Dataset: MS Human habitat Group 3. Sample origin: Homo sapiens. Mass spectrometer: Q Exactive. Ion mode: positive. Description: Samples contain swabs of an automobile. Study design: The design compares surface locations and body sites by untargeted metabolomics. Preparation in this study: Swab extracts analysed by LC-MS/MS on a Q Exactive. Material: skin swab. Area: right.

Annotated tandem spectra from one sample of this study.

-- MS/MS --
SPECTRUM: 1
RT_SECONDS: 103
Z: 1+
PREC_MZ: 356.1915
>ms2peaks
1. 86.098: 5
2. 87.045: 100 C4H7O2+
3. 88.040: 3
4. 89.060: 59 C4H9O2+
5. 99.044: 16 C5H7O2+
6. 101.060: 11 C5H9O2+
7. 103.039: 56 C4H7O3+
8. 103.077: 10
9. 113.061: 3
10. 117.056: 5
11. 125.061: 5
12. 129.056: 6
13. 131.070: 14 C6H11O3+
14. 133.086: 38
15. 147.067: 7
16. 157.087: 3
17. 163.098: 5
18. 175.099: 48 C11H13NO+•
19. 177.114: 10
20. 191.094: 5
21. 195.031: 3
22. 235.120: 4
23. 263.149: 20 C12H23O6+ loss of C2H7NO3
24. 265.127: 14 C11H21O7+ loss of C3H9NO2
25. 275.153: 8
26. 311.135: 10 C12H23O9+ loss of C2H7N
27. 312.145: 3
28. 323.173: 3
Interpretation: The ion is C14H30NO9+.

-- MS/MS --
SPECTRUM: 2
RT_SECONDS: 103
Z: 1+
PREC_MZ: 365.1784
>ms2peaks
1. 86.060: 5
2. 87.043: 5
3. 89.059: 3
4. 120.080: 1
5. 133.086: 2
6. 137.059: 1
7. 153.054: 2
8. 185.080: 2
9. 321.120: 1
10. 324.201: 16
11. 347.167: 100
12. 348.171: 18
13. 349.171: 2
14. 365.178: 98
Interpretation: Unknown.

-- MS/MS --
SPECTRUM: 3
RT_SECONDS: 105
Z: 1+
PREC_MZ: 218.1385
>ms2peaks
1. 83.050: 7 C5H7O+ loss of C5H13NO3
2. 83.086: 10 C6H11+ loss of C4H9NO4
3. 87.045: 5 C4H7O2+ loss of C6H13NO2
4. 101.060: 4
5. 110.097: 4
6. 111.044: 10 C6H7O2+ loss of C4H13NO2
7. 111.081: 6 C7H11O+ loss of C3H9NO3
8. 127.075: 3
9. 129.055: 3
10. 139.075: 7 C8H11O2+ loss of C2H9NO2
11. 144.081: 6
12. 145.084: 3
13. 146.060: 10
14. 155.070: 35 C8H11O3+ loss of C2H9NO
15. 156.074: 12
16. 167.070: 5
17. 173.081: 4 C8H13O4+ loss of C2H7N
18. 174.055: 24
19. 175.058: 4
20. 175.097: 3
21. 182.117: 70 C10H16NO2+ loss of 2 H2O
22. 183.102: 7 C10H15O3+ loss of H2O + NH3
23. 183.121: 10
24. 200.034: 15
25. 200.128: 100 C10H18NO3+ loss of H2O
26. 201.112: 3
27. 201.131: 14
28. 218.138: 3 C10H20NO4+ (precursor)
Interpretation: The ion is C10H20NO4+.

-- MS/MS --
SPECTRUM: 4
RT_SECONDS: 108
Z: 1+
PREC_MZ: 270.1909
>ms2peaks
1. 87.044: 1
2. 89.060: 64 C4H9O2+ loss of C7H19NO4
3. 90.063: 3
4. 99.044: 1
5. 103.076: 100 C5H11O2+ (piece *CCOCCOC)
6. 104.079: 6
7. 107.071: 1
8. 133.086: 45
9. 134.089: 4
10. 137.132: 3
11. 147.101: 29 C7H15O3+ (piece *CCOCCOCCOC)
12. 148.105: 3
13. 165.112: 3
14. 177.112: 8
15. 178.115: 1
16. 197.165: 2
17. 209.138: 4
18. 253.164: 67 C11H25O6+ loss of NH3
19. 254.168: 11
20. 255.169: 2
Interpretation: C11H24O6, seen as [M+NH4]+; assigned to 2,5,8,11,14-Pentaoxahexadecan-16-ol, COCCOCCOCCOCCOCCO.
Candidates for C11H24O6 [M+NH4]+, with the chance of each: 95% 2,5,8,11,14-Pentaoxahexadecan-16-ol, COCCOCCOCCOCCOCCO; 5% other

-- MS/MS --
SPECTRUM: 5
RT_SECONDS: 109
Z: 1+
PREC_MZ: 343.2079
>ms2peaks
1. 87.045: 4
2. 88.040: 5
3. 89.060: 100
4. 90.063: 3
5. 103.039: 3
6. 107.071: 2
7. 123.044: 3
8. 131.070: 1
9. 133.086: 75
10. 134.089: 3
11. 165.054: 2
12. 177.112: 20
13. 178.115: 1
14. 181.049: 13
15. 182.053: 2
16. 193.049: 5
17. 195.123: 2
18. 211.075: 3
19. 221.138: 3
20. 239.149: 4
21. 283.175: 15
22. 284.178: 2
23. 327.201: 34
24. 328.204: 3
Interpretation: Not annotated.
